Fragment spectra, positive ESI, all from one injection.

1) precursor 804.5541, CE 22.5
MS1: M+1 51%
184.073:100 = C5H15NO4P+
Which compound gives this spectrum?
Fragments are those of a phosphatidylcholine. Mass fits PC 38:7, C46H78NO8P, as [M+H]+. Retention 6.5 min.

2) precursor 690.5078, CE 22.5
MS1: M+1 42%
690.508:10 = C37H73NO8P+ (precursor)
184.073:100 = C5H15NO4P+
88.113:12 = C5H14N+
Best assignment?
phosphatidylcholine; PC 29:1; C37H72NO8P; [M+H]+. Retention 6.4 min.

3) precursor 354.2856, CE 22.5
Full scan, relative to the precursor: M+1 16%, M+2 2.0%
256.891:4
175.133:8 = C9H19O3+ (C8H21NO3 lost)
119.070:4 = C5H11O3+
103.075:100 = C5H11O2+
59.050:6 = C3H7O+
What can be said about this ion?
C17H40NO6+; most likely C17H36O6 as [M+NH4]+. No structure assigned. Likely class: Organooxygen compounds. (p = 0.92). Retention 6.0 min.
Chance of each structure for C17H36O6 [M+NH4]+: 28% CCCCOCCOCCOCOCCOCCOCCCC; 72% none of these

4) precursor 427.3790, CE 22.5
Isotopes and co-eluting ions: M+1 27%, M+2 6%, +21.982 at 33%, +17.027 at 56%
203.128:100 = C10H19O4+
185.117:29 = C10H17O3+
139.112:5 = C9H15O+
71.086:15 = C5H11+
57.070:7 = C4H9+
Best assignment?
C26H51O4+; most likely C26H50O4 as [M+H]+. No structure assigned. Likely class: Fatty Acyls. (p = 0.96). Retention 5.9 min.
Chance of each structure for C26H50O4 [M+H]+: 30% bis (2ethylhexyl) sebacate, CCCCC(CC)COC(=O)CCCCCCCCC(=O)OCC(CC)CCCC; 15% Dioctyl sebacate, CCCCCCCCOC(=O)CCCCCCCCC(=O)OCCCCCCCC; 5% bis(6-methylheptyl) decanedioate, CC(C)CCCCCOC(=O)CCCCCCCCC(=O)OCCCCCC(C)C; 3% bis(2,2,4-trimethylpentyl) decanedioate, CC(C)CC(C)(C)COC(=O)CCCCCCCCC(=O)OCC(C)(C)CC(C)C; 47% none of these

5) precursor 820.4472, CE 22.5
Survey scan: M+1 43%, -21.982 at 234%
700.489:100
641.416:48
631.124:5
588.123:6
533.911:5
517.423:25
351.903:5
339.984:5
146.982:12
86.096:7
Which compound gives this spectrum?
No confident match or formula. Retention 6.6 min.

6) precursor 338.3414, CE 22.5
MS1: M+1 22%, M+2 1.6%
338.342:96 = C22H44NO+ (precursor)
321.316:27 = C22H41O+ (NH3 lost)
303.305:8 = C22H39+ (H2O + NH3 lost)
149.133:6 = C11H17+ (C11H27NO lost)
119.092:7
111.117:13 = C8H15+
97.101:9 = C7H13+
83.086:11 = C6H11+
69.070:8 = C5H9+
60.081:100 = C3H10N+
Annotation?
C22H44NO+; most likely C22H43NO as [M+H]+. No structure assigned. (p = 0.70). Retention 6.3 min.

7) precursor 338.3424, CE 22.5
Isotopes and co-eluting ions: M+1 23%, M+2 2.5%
338.341:99 = C22H44NO+ (precursor)
321.315:27 = C22H41O+ (NH3 lost)
303.303:9 = C22H39+ (H2O + NH3 lost)
142.123:7 = C8H16NO+ (C14H28 lost)
111.117:6 = C8H15+
101.060:8
97.101:12 = C7H13+
83.086:10 = C6H11+
69.070:8 = C5H9+
60.081:100 = C3H10N+
Identity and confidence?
C22H44NO+; most likely C22H43NO as [M+H]+. No structure assigned. (p = 0.70). Retention 6.2 min.

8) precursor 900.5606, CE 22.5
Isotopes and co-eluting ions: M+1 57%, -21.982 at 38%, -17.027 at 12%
623.504:100
337.273:11 = C21H37O3+
299.981:8
277.081:7
266.948:7
90.942:6
88.013:7
Which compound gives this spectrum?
PI 38:6, C47H79O13P, [M+NH4]+; phosphatidylinositol by its class-specific fragments. Retention 6.4 min.

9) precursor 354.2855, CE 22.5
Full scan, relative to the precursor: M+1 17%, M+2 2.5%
175.133:7 = C9H19O3+ (C8H21NO3 lost)
119.070:6 = C5H11O3+
103.075:100 = C5H11O2+
59.050:7 = C3H7O+
Annotation?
C17H40NO6+; most likely C17H36O6 as [M+NH4]+. No structure assigned. Likely class: Organooxygen compounds. (p = 0.93). Retention 6.1 min.
Chance of each structure for C17H36O6 [M+NH4]+: 28% CCCCOCCOCCOCOCCOCCOCCCC; 72% none of these

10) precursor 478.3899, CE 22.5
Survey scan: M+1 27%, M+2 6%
88.112:100 = C5H14N+
What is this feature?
The ion is C29H52NO4+. (p = 0.97). Retention 6.3 min.

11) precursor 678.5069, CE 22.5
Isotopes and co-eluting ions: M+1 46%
678.504:5 = C36H73NO8P+ (precursor)
184.073:100 = C5H15NO4P+
What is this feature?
C36H73NO8P+; most likely C36H72NO8P as [M+H]+. No structure assigned. Likely class: Glycerophospholipids. (p = 1.00). Retention 6.6 min.

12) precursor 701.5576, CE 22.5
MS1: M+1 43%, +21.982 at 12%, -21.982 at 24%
184.073:100 = C5H15NO4P+
146.982:5
Annotation?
Lipid SM 34:2;O2 (C39H77N2O6P, [M+H]+); chains and positions are not fixed. (p = 0.97). Retention 6.6 min.

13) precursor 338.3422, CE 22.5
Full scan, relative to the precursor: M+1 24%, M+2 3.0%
338.342:100 = C22H44NO+ (precursor)
321.315:38 = C22H41O+ (NH3 lost)
303.305:27 = C22H39+ (H2O + NH3 lost)
114.091:10 = C6H12NO+
97.101:10 = C7H13+
95.086:20 = C7H11+
83.086:16 = C6H11+
71.086:9 = C5H11+
69.070:10 = C5H9+
60.081:70 = C3H10N+
What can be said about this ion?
C22H44NO+; most likely C22H43NO as [M+H]+. No structure assigned. (p = 0.70). Retention 6.0 min.

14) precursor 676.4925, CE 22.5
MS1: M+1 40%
676.493:9 = C36H71NO8P+ (precursor)
382.863:8
184.073:100 = C5H15NO4P+
What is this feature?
phosphatidylcholine; PC 28:1; C36H70NO8P; [M+H]+. Retention 6.1 min.

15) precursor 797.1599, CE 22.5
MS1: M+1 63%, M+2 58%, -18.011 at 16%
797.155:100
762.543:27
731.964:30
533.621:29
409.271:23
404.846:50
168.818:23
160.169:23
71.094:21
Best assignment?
No confident match or formula. Retention 6.3 min.

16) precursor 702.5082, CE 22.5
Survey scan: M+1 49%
702.507:10 = C38H73NO8P+ (precursor)
184.073:100 = C5H15NO4P+
Which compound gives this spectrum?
Level 3: PC 30:2 | C38H72NO8P | [M+H]+. Only the total of carbons and double bonds is known. Retention 6.0 min.

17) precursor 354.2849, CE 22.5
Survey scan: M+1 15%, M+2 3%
175.133:9 = C9H19O3+ (C8H21NO3 lost)
163.133:5 = C8H19O3+ (C9H21NO3 lost)
119.070:5 = C5H11O3+
103.075:100 = C5H11O2+
87.044:4 = C4H7O2+
59.049:6 = C3H7O+
What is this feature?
C17H40NO6+; most likely C17H36O6 as [M+NH4]+. No structure assigned. Likely class: Organooxygen compounds. (p = 0.93). Retention 6.5 min.
Chance of each structure for C17H36O6 [M+NH4]+: 28% CCCCOCCOCCOCOCCOCCOCCCC; 72% none of these

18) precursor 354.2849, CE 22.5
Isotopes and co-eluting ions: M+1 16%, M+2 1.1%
175.133:8 = C9H19O3+ (C8H21NO3 lost)
119.070:5 = C5H11O3+
103.075:100 = C5H11O2+
87.044:5 = C4H7O2+
59.049:7 = C3H7O+
Annotation?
C17H40NO6+; most likely C17H36O6 as [M+NH4]+. No structure assigned. Likely class: Organooxygen compounds. (p = 0.93). Retention 6.4 min.
Chance of each structure for C17H36O6 [M+NH4]+: 28% CCCCOCCOCCOCOCCOCCOCCCC; 72% none of these

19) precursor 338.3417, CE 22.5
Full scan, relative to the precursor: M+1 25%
338.341:65 = C22H44NO+ (precursor)
321.315:28 = C22H41O+ (NH3 lost)
303.306:9 = C22H39+ (H2O + NH3 lost)
114.091:6 = C6H12NO+
101.060:5
97.101:6 = C7H13+
95.086:6 = C7H11+
87.118:5
83.086:5 = C6H11+
60.081:100 = C3H10N+
What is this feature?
The ion is C22H44NO+. May be an in-source fragment. (p = 1.00). Retention 6.6 min.

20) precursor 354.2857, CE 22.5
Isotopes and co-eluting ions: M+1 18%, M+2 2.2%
175.133:8 = C9H19O3+ (C8H21NO3 lost)
119.070:5 = C5H11O3+
103.075:100 = C5H11O2+
59.049:6 = C3H7O+
Best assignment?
C17H40NO6+; most likely C17H36O6 as [M+NH4]+. No structure assigned. Likely class: Organooxygen compounds. (p = 0.93). Retention 6.2 min.
Chance of each structure for C17H36O6 [M+NH4]+: 28% CCCCOCCOCCOCOCCOCCOCCCC; 72% none of these

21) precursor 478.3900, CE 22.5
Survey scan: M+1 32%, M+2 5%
88.112:100 = C5H14N+
Annotation?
The ion is C29H52NO4+. (p = 0.97). Retention 5.9 min.

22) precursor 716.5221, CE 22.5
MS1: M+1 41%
716.517:7 = C39H75NO8P+ (precursor)
264.269:8 = C18H34N+
184.073:100 = C5H15NO4P+
Best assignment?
Best ion formula, uncertain: C39H75NO8P+. Retention 6.5 min.

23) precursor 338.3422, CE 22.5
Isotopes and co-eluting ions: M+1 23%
338.342:100 = C22H44NO+ (precursor)
321.314:29 = C22H41O+ (NH3 lost)
303.306:26 = C22H39+ (H2O + NH3 lost)
149.133:7 = C11H17+ (C11H27NO lost)
142.948:15
111.117:8 = C8H15+
97.101:16 = C7H13+
83.086:18 = C6H11+
60.081:65 = C3H10N+
57.070:7 = C4H9+
What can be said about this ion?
C22H44NO+; most likely C22H43NO as [M+H]+. No structure assigned. (p = 0.71). Retention 5.9 min.

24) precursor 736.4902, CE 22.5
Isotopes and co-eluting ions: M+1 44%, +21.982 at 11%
595.472:100 = C39H63O4+ (C2H8NO4P lost)
311.258:42 = C19H35O3+
Which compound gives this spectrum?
PE 36:6, C41H70NO8P, [M+H]+; phosphatidylethanolamine by its class-specific fragments. Sum composition; the individual chains are not resolved. Retention 6.5 min.

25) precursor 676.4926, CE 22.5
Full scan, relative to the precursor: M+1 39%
676.488:4 = C36H71NO8P+ (precursor)
382.866:11
184.073:100 = C5H15NO4P+
Best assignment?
PC 28:1, C36H70NO8P, [M+H]+; phosphatidylcholine by its class-specific fragments. Retention 5.9 min.

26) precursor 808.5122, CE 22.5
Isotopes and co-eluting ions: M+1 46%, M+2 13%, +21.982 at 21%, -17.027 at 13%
671.123:5
661.611:5
623.504:100
339.289:27 = C21H39O3+
289.785:5
288.281:5
272.297:5
184.073:5
95.086:6 = C7H11+
88.112:7 = C5H14N+
Best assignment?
[M+H]+ of PS 38:6, C44H74NO10P (rule-based lipid annotation). Retention 6.5 min.

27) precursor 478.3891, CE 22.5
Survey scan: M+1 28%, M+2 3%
88.112:100 = C5H14N+
Annotation?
The ion is C29H52NO4+. (p = 0.97). Retention 6.6 min.

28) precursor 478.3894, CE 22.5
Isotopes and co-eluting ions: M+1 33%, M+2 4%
88.112:100 = C5H14N+
Identity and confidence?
The ion is C29H52NO4+. (p = 0.97). Retention 6.4 min.

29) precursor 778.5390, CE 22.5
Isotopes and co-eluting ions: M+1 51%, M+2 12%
778.536:5 = C44H77NO8P+ (precursor)
355.070:5
184.073:100 = C5H15NO4P+
What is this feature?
Lipid: PC 36:6 (C44H76NO8P, [M+H]+). Only the total of carbons and double bonds is known. Retention 6.4 min.

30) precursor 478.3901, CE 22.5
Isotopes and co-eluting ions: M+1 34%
88.112:100 = C5H14N+
Which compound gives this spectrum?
The ion is C29H52NO4+. (p = 0.97). Retention 6.1 min.

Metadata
Organism or sample type: Homo sapiens
Instrument: Thermo Q Exactive Orbitrap
Treatment: untreated control
Material: HepG2 cells
Method: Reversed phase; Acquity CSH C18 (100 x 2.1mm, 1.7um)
Strain: HepG2
Time: 24 h
Project: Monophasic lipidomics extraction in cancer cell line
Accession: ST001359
